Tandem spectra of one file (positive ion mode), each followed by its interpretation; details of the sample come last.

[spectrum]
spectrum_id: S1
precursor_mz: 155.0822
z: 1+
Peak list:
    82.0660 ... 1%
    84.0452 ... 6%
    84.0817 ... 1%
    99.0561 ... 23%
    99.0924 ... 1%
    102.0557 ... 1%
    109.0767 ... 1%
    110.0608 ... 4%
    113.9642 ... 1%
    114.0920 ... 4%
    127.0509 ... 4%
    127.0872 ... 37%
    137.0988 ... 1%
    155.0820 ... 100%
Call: The ion is C7H11N2O2+. Possibly formed in the source. RT 1.9 min.
Fragment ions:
- m/z 84.0452 C4H6NO+ loss of C3H5NO
- m/z 99.0561 C4H7N2O+ loss of C3H4O
- m/z 110.0608 C6H8NO+ loss of CH3NO
- m/z 127.0509 C5H7N2O2+ loss of C2H4
- m/z 127.0872 C6H11N2O+ loss of CO
- m/z 155.0820 C7H11N2O2+ precursor

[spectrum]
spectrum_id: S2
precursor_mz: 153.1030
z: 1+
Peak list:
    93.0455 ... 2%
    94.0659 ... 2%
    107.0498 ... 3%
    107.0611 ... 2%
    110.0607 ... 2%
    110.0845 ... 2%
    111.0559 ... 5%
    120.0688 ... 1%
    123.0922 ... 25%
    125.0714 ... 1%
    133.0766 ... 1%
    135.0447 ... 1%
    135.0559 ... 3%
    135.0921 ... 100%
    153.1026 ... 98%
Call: The ion is C8H13N2O+. RT 1.8 min.
Fragment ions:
- m/z 111.0559 C5H7N2O+ loss of C3H6
- m/z 123.0922 C7H11N2+ loss of CH2O
- m/z 135.0921 C8H11N2+ loss of H2O
- m/z 153.1026 C8H13N2O+ precursor

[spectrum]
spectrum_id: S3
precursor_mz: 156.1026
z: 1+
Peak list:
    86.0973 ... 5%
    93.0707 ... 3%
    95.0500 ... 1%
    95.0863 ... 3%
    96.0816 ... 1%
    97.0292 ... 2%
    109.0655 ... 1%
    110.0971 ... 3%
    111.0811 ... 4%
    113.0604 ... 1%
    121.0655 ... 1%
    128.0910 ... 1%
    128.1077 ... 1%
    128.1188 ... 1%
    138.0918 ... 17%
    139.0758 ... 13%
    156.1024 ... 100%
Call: The ion is C8H14NO2+. RT 1.9 min.
Fragment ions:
- m/z 86.0973 C5H12N+ loss of C3H2O2
- m/z 93.0707 C7H9+ loss of CH5NO2
- m/z 95.0500 C6H7O+ loss of C2H7NO
- m/z 95.0863 C7H11+ loss of CH3NO2
- m/z 96.0816 C6H10N+ loss of C2H4O2
- m/z 97.0292 C5H5O2+ loss of C3H9N
- m/z 109.0655 C7H9O+ loss of CH5NO
- m/z 110.0971 C7H12N+ loss of CH2O2
- m/z 111.0811 C7H11O+ loss of CH3NO
- m/z 113.0604 C6H9O2+ loss of C2H5N
- m/z 121.0655 C8H9O+ loss of H2O + NH3
- m/z 128.1077 C7H14NO+ loss of CO
- m/z 138.0918 C8H12NO+ loss of H2O
- m/z 139.0758 C8H11O2+ loss of NH3
- m/z 156.1024 C8H14NO2+ precursor

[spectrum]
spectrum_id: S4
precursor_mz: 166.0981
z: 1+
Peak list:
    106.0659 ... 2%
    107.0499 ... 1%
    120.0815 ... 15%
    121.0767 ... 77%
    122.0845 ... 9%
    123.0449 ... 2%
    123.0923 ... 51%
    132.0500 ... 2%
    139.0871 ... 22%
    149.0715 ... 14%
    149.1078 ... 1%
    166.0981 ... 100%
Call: C8H12N3O+; most likely C8H11N3O as [M+H]+. No structure assigned. RT 1.7 min.
Fragment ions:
- m/z 121.0767 C7H9N2+ loss of CH3NO
- m/z 122.0845 C7H10N2+•
- m/z 123.0923 C7H11N2+ loss of HNCO
- m/z 139.0871 C7H11N2O+ loss of HCN
- m/z 149.0715 C8H9N2O+ loss of NH3
- m/z 166.0981 C8H12N3O+ precursor

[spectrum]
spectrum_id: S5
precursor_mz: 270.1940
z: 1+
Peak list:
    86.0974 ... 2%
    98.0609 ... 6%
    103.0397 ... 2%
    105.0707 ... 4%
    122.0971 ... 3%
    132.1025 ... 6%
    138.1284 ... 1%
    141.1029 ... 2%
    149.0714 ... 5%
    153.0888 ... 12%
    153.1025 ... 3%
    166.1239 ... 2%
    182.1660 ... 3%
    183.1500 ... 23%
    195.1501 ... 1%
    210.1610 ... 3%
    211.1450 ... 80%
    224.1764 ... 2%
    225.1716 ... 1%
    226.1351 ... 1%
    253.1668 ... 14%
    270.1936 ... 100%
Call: C12H24N5O2+; most likely C12H23N5O2 as [M+H]+. No structure assigned. RT 1.7 min.
Fragment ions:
- m/z 98.0609 C5H8NO+
- m/z 105.0707 C8H9+
- m/z 132.1025 C6H14NO2+
- m/z 183.1500 C10H19N2O+ loss of C2H5N3O
- m/z 211.1450 C11H19N2O2+ loss of CH5N3
- m/z 253.1668 C12H21N4O2+ loss of NH3
- m/z 270.1936 C12H24N5O2+ precursor
Possible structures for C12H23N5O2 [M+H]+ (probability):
- 0.42 cyclo(L-Leu-Arg), CC(C)CC1NC(=O)C(CCCNC(=N)N)NC1=O
- 0.08 CCC(C)C1NC(=O)C(CCCNC(=N)N)NC1=O (in silico)
- 0.50 none of these

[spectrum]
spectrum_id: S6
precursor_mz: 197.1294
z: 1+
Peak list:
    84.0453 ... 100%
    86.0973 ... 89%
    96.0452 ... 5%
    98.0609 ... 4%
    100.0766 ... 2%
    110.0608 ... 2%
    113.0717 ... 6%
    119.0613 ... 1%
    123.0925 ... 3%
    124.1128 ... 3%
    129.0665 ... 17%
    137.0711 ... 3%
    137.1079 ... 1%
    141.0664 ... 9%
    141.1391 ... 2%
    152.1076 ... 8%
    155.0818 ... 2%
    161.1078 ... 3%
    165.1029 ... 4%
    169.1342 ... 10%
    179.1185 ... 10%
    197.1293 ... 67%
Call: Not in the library, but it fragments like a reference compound (C=CC=CC(=O)NCCCCCN) offset by +13.9793 = +O -H2. Formula C10H16N2O2, [M+H]+. The scaffold is a hypothesis. RT 1.9 min.
Fragment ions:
- m/z 84.0453 C4H6NO+
- m/z 86.0973 C5H12N+
- m/z 96.0452 C5H6NO+
- m/z 98.0609 C5H8NO+ loss of C5H9NO
- m/z 100.0766 C5H10NO+ loss of C5H7NO
- m/z 110.0608 C6H8NO+ loss of C4H9NO
- m/z 113.0717 C5H9N2O+ loss of C5H8O
- m/z 137.0711 C7H9N2O+ loss of C3H8O
- m/z 137.1079 C8H13N2+ loss of C2H4O2
- m/z 141.0664 C6H9N2O2+ loss of C4H8
- m/z 152.1076 C9H14NO+ loss of CH3NO
- m/z 155.0818 C7H11N2O2+ loss of C3H6
- m/z 165.1029 C9H13N2O+ loss of CH4O
- m/z 169.1342 C9H17N2O+ loss of CO
- m/z 179.1185 C10H15N2O+ loss of H2O
- m/z 197.1293 C10H17N2O2+ precursor

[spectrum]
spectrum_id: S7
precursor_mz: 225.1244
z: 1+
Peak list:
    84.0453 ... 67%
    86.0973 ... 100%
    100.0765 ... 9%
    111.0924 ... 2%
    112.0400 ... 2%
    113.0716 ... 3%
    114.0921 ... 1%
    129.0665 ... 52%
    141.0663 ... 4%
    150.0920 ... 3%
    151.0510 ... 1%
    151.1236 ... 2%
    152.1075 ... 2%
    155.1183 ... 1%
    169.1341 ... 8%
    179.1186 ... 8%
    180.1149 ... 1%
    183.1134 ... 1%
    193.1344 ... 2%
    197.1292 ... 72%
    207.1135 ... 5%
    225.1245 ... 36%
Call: The ion is C11H17N2O3+. RT 1.9 min.
Fragment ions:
- m/z 84.0453 C4H6NO+
- m/z 86.0973 C5H12N+
- m/z 100.0765 C5H10NO+
- m/z 129.0665 C5H9N2O2+ loss of C6H8O
- m/z 169.1341 C9H17N2O+ loss of C2O2
- m/z 179.1186 C10H15N2O+ loss of CH2O2
- m/z 197.1292 C10H17N2O2+ loss of CO
- m/z 207.1135 C11H15N2O2+ loss of H2O
- m/z 225.1245 C11H17N2O3+ precursor

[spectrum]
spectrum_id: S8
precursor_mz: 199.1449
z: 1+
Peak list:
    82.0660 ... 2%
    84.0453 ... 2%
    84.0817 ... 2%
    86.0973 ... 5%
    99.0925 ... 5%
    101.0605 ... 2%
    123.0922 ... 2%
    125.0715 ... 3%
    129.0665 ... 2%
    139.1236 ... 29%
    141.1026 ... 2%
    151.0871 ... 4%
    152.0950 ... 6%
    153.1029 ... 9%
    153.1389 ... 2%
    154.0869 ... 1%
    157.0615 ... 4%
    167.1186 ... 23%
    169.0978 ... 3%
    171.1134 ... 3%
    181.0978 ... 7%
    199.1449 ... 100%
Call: The ion is C10H19N2O2+. RT 1.8 min.
Fragment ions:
- m/z 82.0660 C5H8N+
- m/z 84.0453 C4H6NO+
- m/z 84.0817 C5H10N+
- m/z 86.0973 C5H12N+
- m/z 99.0925 C5H11N2+
- m/z 101.0605 C5H9O2+ loss of C5H10N2
- m/z 123.0922 C7H11N2+ loss of C3H8O2
- m/z 125.0715 C6H9N2O+ loss of C4H10O
- m/z 129.0665 C5H9N2O2+ loss of C5H10
- m/z 139.1236 C8H15N2+ loss of C2H4O2
- m/z 141.1026 C7H13N2O+ loss of C3H6O
- m/z 151.0871 C8H11N2O+ loss of C2H8O
- m/z 152.0950 C8H12N2O+•
- m/z 153.1029 C8H13N2O+ loss of C2H6O
- m/z 153.1389 C9H17N2+ loss of CH2O2
- m/z 154.0869 C8H12NO2+ loss of C2H7N
- m/z 167.1186 C9H15N2O+ loss of CH4O
- m/z 169.0978 C8H13N2O2+ loss of C2H6
- m/z 171.1134 C8H15N2O2+ loss of C2H4
- m/z 199.1449 C10H19N2O2+ precursor

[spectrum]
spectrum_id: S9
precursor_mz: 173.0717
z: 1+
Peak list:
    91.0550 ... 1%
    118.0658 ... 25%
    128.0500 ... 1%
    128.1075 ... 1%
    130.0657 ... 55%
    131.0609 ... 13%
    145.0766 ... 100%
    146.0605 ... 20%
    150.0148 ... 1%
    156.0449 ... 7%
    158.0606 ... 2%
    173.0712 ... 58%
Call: The ion is C10H9N2O+. RT 1.7 min.
Fragment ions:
- m/z 118.0658 C8H8N+ loss of C2HNO
- m/z 130.0657 C9H8N+ loss of HNCO
- m/z 131.0609 C8H7N2+ loss of C2H2O
- m/z 145.0766 C9H9N2+ loss of CO
- m/z 146.0605 C9H8NO+ loss of HCN
- m/z 156.0449 C10H6NO+ loss of NH3
- m/z 173.0712 C10H9N2O+ precursor

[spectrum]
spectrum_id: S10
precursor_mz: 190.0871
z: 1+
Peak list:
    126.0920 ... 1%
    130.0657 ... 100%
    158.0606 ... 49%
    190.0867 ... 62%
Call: C11H12NO2+; most likely C11H11NO2 as [M+H]+. No structure assigned. RT 1.7 min.
Fragment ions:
- m/z 130.0657 C9H8N+ loss of C2H4O2
- m/z 158.0606 C10H8NO+ loss of CH4O
- m/z 190.0867 C11H12NO2+ precursor
Possible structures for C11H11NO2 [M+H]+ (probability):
- 0.11 5-(methoxymethyl)quinolin-8-ol, COCc1ccc(O)c2ncccc12
- 0.89 none of these

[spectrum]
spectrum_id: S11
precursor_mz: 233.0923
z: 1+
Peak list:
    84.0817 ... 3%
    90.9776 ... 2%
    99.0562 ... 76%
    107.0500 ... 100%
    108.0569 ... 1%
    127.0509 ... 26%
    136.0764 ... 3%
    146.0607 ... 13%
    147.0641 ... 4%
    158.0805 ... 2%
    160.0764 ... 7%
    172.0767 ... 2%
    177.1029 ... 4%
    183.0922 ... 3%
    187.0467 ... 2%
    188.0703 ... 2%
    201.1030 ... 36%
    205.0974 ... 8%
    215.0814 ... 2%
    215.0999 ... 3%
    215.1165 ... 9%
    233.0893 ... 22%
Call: The ion is C12H13N2O3+. RT 1.7 min.
Fragment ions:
- m/z 99.0562 C4H7N2O+
- m/z 107.0500 C7H7O+
- m/z 127.0509 C5H7N2O2+
- m/z 146.0607 C9H8NO+ loss of C3H5NO2
- m/z 160.0764 C10H10NO+ loss of C2H3NO2
- m/z 177.1029 C10H13N2O+ loss of C2O2
- m/z 205.0974 C11H13N2O2+ loss of CO

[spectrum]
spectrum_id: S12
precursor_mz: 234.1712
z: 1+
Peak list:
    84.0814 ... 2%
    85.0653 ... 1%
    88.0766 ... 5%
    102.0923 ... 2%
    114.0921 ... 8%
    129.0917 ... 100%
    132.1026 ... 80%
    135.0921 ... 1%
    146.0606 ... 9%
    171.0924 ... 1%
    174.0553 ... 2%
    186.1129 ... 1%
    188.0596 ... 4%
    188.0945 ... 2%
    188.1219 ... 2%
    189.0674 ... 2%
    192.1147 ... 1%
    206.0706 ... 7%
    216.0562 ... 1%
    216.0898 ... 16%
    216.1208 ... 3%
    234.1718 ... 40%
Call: C11H24NO4+; most likely C11H23NO4 as [M+H]+. No structure assigned. RT 1.9 min.
Fragment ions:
- m/z 88.0766 C4H10NO+
- m/z 114.0921 C6H12NO+
- m/z 129.0917 C7H13O2+
- m/z 132.1026 C6H14NO2+
- m/z 234.1718 C11H24NO4+ precursor
Possible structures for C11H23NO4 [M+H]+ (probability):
- 0.10 CCCCC(=O)OCCN(CCO)CCO (in silico)
- 0.05 CC(C)CC(=O)OCCN(CCO)CCO (in silico)
- 0.85 none of these

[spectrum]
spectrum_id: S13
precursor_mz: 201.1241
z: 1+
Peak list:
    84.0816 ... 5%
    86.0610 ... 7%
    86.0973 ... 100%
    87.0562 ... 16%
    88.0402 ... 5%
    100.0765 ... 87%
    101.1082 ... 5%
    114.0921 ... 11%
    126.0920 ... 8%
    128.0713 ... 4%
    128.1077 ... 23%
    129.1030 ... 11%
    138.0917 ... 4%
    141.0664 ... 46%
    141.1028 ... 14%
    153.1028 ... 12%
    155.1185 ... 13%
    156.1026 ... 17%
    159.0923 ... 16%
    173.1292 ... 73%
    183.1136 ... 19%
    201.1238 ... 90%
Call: The ion is C9H17N2O3+. RT 1.9 min.
Fragment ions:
- m/z 84.0816 C5H10N+
- m/z 86.0610 C4H8NO+
- m/z 86.0973 C5H12N+
- m/z 87.0562 C3H7N2O+
- m/z 88.0402 C3H6NO2+
- m/z 100.0765 C5H10NO+
- m/z 101.1082 C5H13N2+
- m/z 114.0921 C6H12NO+ loss of C3H5NO2
- m/z 126.0920 C7H12NO+ loss of C2H5NO2
- m/z 128.0713 C6H10NO2+ loss of C3H7NO
- m/z 128.1077 C7H14NO+ loss of C2H3NO2
- m/z 129.1030 C6H13N2O+ loss of C3H4O2
- m/z 138.0917 C8H12NO+ loss of CH5NO2
- m/z 141.0664 C6H9N2O2+ loss of C3H8O
- m/z 141.1028 C7H13N2O+ loss of C2H4O2
- m/z 153.1028 C8H13N2O+ loss of CH4O2
- m/z 155.1185 C8H15N2O+ loss of CH2O2
- m/z 156.1026 C8H14NO2+ loss of CH3NO
- m/z 173.1292 C8H17N2O2+ loss of CO
- m/z 183.1136 C9H15N2O2+ loss of H2O
- m/z 201.1238 C9H17N2O3+ precursor

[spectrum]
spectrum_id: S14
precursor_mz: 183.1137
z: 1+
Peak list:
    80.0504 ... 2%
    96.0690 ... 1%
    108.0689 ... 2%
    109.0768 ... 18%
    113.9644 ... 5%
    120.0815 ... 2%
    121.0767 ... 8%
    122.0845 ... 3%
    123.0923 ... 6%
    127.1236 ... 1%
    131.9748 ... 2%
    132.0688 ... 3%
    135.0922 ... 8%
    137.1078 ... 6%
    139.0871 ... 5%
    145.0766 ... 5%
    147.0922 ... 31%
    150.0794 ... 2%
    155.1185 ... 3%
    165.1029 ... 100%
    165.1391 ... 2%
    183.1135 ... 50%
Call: The ion is C9H15N2O2+. RT 1.7 min.
Fragment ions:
- m/z 109.0768 C6H9N2+ loss of C3H6O2
- m/z 121.0767 C7H9N2+ loss of C2H6O2
- m/z 123.0923 C7H11N2+ loss of C2H4O2
- m/z 135.0922 C8H11N2+ loss of CH4O2
- m/z 137.1078 C8H13N2+ loss of CH2O2
- m/z 139.0871 C7H11N2O+ loss of C2H4O
- m/z 147.0922 C9H11N2+ loss of 2 H2O
- m/z 165.1029 C9H13N2O+ loss of H2O
- m/z 183.1135 C9H15N2O2+ precursor

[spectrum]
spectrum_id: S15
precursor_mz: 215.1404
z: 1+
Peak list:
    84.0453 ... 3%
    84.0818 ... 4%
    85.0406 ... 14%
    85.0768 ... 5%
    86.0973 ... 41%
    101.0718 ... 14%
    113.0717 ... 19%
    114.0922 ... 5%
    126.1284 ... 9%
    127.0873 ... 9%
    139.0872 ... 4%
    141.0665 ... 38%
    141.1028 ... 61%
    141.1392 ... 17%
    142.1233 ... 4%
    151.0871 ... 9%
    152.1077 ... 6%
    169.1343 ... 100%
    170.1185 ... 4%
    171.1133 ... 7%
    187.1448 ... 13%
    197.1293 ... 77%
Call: C10H19N2O3+; most likely C10H18N2O3 as [M+H]+. No structure assigned. RT 1.9 min.
Fragment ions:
- m/z 85.0406 C3H5N2O+
- m/z 85.0768 C4H9N2+
- m/z 86.0973 C5H12N+
- m/z 101.0718 C4H9N2O+
- m/z 113.0717 C5H9N2O+
- m/z 114.0922 C6H12NO+
- m/z 126.1284 C8H16N+ loss of C2H3NO3
- m/z 127.0873 C6H11N2O+ loss of C4H8O2
- m/z 141.0665 C6H9N2O2+ loss of C4H10O
- m/z 141.1028 C7H13N2O+ loss of C3H6O2
- m/z 141.1392 C8H17N2+ loss of C2H2O3
- m/z 142.1233 C8H16NO+ loss of C2H3NO2
- m/z 151.0871 C8H11N2O+ loss of C2H8O2
- m/z 152.1077 C9H14NO+ loss of CH5NO2
- m/z 169.1343 C9H17N2O+ loss of CH2O2
- m/z 170.1185 C9H16NO2+ loss of CH3NO
- m/z 171.1133 C8H15N2O2+ loss of C2H4O
- m/z 187.1448 C9H19N2O2+ loss of CO
- m/z 197.1293 C10H17N2O2+ loss of H2O
Possible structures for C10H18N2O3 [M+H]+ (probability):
- 0.19 CC(C)CC1NC(=O)C(C(C)O)NC1=O
- 0.05 3-butan-2-yl-6-(1-hydroxyethyl)piperazine-2,5-dione, CCC(C)C1NC(=O)C(C(C)O)NC1=O (in silico)
- 0.76 none of these

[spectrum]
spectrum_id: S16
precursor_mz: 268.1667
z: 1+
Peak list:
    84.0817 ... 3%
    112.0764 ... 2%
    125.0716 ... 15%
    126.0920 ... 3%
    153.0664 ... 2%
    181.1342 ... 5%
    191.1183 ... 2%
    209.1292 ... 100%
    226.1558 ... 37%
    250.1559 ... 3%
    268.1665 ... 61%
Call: C13H22N3O3+; most likely C13H21N3O3 as [M+H]+. No structure assigned. RT 1.8 min.
Fragment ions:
- m/z 125.0716 C6H9N2O+
- m/z 181.1342 C10H17N2O+ loss of C3H5NO2
- m/z 209.1292 C11H17N2O2+ loss of C2H5NO
- m/z 226.1558 C11H20N3O2+ loss of C2H2O
- m/z 268.1665 C13H22N3O3+ precursor
Possible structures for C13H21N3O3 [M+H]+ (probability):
- 0.21 CC(=O)NCCCCC1NC(=O)C2CCCN2C1=O (in silico)
- 0.79 none of these

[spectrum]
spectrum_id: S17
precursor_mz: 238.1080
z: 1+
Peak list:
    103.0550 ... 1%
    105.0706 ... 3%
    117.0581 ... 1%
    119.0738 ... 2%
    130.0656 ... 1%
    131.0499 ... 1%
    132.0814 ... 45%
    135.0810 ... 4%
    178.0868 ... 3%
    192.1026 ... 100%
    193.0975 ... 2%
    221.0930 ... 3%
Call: C12H16NO4+; most likely C12H15NO4 as [M+H]+. No structure assigned. RT 1.7 min.
Fragment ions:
- m/z 132.0814 C9H10N+
- m/z 135.0810 C9H11O+
- m/z 192.1026 C11H14NO2+ loss of CH2O2
Possible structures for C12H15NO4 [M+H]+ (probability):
- 0.20 2-(2-carboxyethylamino)-3-phenylpropanoic acid, O=C(O)CCNC(Cc1ccccc1)C(=O)O (in silico)
- 0.03 2-(2-phenylethylamino)butanedioic acid, O=C(O)CC(NCCc1ccccc1)C(=O)O
- 0.77 none of these

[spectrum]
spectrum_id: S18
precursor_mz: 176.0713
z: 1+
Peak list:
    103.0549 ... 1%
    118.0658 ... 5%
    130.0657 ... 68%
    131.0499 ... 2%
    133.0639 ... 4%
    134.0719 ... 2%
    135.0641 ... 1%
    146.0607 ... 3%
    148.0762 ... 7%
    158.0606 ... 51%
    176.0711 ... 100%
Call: The ion is C10H10NO2+. RT 1.8 min.
Fragment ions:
- m/z 118.0658 C8H8N+ loss of C2H2O2
- m/z 130.0657 C9H8N+ loss of CH2O2
- m/z 148.0762 C9H10NO+ loss of CO
- m/z 158.0606 C10H8NO+ loss of H2O
- m/z 176.0711 C10H10NO2+ precursor

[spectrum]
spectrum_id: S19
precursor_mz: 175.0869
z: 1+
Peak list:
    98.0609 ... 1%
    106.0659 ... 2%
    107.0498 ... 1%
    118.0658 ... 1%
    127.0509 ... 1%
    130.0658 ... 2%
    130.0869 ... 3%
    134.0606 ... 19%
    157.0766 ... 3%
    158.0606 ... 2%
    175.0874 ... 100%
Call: The ion is C10H11N2O+. RT 1.8 min.
Fragment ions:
- m/z 106.0659 C7H8N+ loss of C3H3NO
- m/z 107.0498 C7H7O+ loss of C3H4N2
- m/z 118.0658 C8H8N+ loss of C2H3NO
- m/z 130.0658 C9H8N+ loss of CH3NO
- m/z 134.0606 C8H8NO+ loss of C2H3N
- m/z 157.0766 C10H9N2+ loss of H2O
- m/z 158.0606 C10H8NO+ loss of NH3
- m/z 175.0874 C10H11N2O+ precursor

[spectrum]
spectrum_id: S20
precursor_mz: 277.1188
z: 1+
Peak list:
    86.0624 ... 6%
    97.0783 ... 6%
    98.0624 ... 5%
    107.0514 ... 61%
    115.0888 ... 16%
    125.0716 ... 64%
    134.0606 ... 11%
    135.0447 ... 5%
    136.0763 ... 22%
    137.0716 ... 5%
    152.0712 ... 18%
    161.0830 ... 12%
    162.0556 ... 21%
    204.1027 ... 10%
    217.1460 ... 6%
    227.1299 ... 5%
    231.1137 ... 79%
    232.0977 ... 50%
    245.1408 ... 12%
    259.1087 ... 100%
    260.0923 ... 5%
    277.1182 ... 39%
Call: The ion is C14H17N2O4+. RT 1.6 min.
Fragment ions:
- m/z 125.0716 C6H9N2O+
- m/z 134.0606 C8H8NO+
- m/z 135.0447 C8H7O2+
- m/z 136.0763 C8H10NO+
- m/z 137.0716 C7H9N2O+
- m/z 152.0712 C8H10NO2+
- m/z 162.0556 C9H8NO2+
- m/z 204.1027 C12H14NO2+ loss of C2H3NO2
- m/z 231.1137 C13H15N2O2+ loss of CH2O2
- m/z 232.0977 C13H14NO3+ loss of CH3NO
- m/z 259.1087 C14H15N2O3+ loss of H2O
- m/z 260.0923 C14H14NO4+ loss of NH3
- m/z 277.1182 C14H17N2O4+ precursor

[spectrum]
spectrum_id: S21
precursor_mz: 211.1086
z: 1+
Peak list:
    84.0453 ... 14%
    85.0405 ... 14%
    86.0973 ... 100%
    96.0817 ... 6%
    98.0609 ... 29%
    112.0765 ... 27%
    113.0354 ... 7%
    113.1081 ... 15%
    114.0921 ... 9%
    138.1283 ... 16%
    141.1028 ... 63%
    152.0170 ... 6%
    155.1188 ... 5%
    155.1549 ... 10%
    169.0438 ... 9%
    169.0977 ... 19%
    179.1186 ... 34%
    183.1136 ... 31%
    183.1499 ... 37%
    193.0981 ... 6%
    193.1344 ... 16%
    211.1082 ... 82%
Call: The ion is C10H15N2O3+. Likely class: Carboxylic acids and derivatives. RT 1.7 min.
Fragment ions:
- m/z 84.0453 C4H6NO+
- m/z 85.0405 C3H5N2O+
- m/z 86.0973 C5H12N+
- m/z 96.0817 C6H10N+
- m/z 98.0609 C5H8NO+
- m/z 112.0765 C6H10NO+ loss of C4H5NO2
- m/z 113.0354 C4H5N2O2+ loss of C6H10O
- m/z 113.1081 C6H13N2+ loss of C4H2O3
- m/z 114.0921 C6H12NO+ loss of C4H3NO2
- m/z 141.1028 C7H13N2O+ loss of C3H2O2
- m/z 155.1188 C8H15N2O+ loss of C2O2
- m/z 169.0977 C8H13N2O2+ loss of C2H2O
- m/z 183.1136 C9H15N2O2+ loss of CO
- m/z 193.0981 C10H13N2O2+ loss of H2O
- m/z 211.1082 C10H15N2O3+ precursor

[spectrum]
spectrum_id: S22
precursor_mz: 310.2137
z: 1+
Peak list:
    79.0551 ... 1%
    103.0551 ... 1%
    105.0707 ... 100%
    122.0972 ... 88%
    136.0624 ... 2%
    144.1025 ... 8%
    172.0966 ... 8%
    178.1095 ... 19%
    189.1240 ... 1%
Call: Ion formula probably C16H28N3O3+. RT 1.6 min.
Fragment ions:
- m/z 105.0707 C8H9+
- m/z 122.0972 C8H12N+
- m/z 144.1025 C7H14NO2+

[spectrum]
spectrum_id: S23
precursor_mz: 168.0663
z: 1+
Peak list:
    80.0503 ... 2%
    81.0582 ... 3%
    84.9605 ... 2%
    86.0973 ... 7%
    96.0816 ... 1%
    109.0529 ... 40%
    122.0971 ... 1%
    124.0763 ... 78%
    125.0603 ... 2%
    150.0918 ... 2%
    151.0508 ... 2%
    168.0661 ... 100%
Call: C8H10NO3+; most likely C8H9NO3 as [M+H]+. No structure assigned. RT 1.7 min.
Fragment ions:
- m/z 109.0529 C6H7NO+•
- m/z 124.0763 C7H10NO+ loss of CO2
- m/z 168.0661 C8H10NO3+ precursor

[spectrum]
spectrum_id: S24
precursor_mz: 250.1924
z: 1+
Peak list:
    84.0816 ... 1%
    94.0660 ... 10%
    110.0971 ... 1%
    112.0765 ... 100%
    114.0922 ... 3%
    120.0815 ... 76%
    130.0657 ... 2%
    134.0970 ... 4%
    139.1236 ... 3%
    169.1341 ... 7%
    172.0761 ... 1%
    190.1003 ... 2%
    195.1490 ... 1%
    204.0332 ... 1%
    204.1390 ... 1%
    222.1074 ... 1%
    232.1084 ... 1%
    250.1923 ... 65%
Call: The ion is C14H24N3O+. RT 1.9 min.
Fragment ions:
- m/z 94.0660 C6H8N+
- m/z 112.0765 C6H10NO+
- m/z 120.0815 C8H10N+
- m/z 134.0970 C9H12N+
- m/z 169.1341 C9H17N2O+ loss of C5H7N
- m/z 250.1923 C14H24N3O+ precursor

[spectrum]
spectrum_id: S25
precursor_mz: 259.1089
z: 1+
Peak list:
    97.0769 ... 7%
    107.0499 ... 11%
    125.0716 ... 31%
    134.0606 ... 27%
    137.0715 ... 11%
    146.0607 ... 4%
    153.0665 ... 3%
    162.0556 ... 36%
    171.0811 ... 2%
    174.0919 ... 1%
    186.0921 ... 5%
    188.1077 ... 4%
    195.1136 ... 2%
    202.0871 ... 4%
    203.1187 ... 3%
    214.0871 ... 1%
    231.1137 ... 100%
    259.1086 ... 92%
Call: The ion is C14H15N2O3+. RT 1.6 min.
Fragment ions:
- m/z 97.0769 C5H9N2+
- m/z 107.0499 C7H7O+
- m/z 125.0716 C6H9N2O+
- m/z 134.0606 C8H8NO+
- m/z 137.0715 C7H9N2O+
- m/z 162.0556 C9H8NO2+ loss of C5H7NO
- m/z 186.0921 C12H12NO+ loss of C2H3NO2
- m/z 202.0871 C12H12NO2+ loss of C2H3NO
- m/z 231.1137 C13H15N2O2+ loss of CO
- m/z 259.1086 C14H15N2O3+ precursor

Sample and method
Organisms in the study include: Epicoccum, Bacillus
Acquired on: Q Exactive
Preparation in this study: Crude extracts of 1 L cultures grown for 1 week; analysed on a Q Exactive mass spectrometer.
Material: crude extract of culture
Time: 1 week
Title: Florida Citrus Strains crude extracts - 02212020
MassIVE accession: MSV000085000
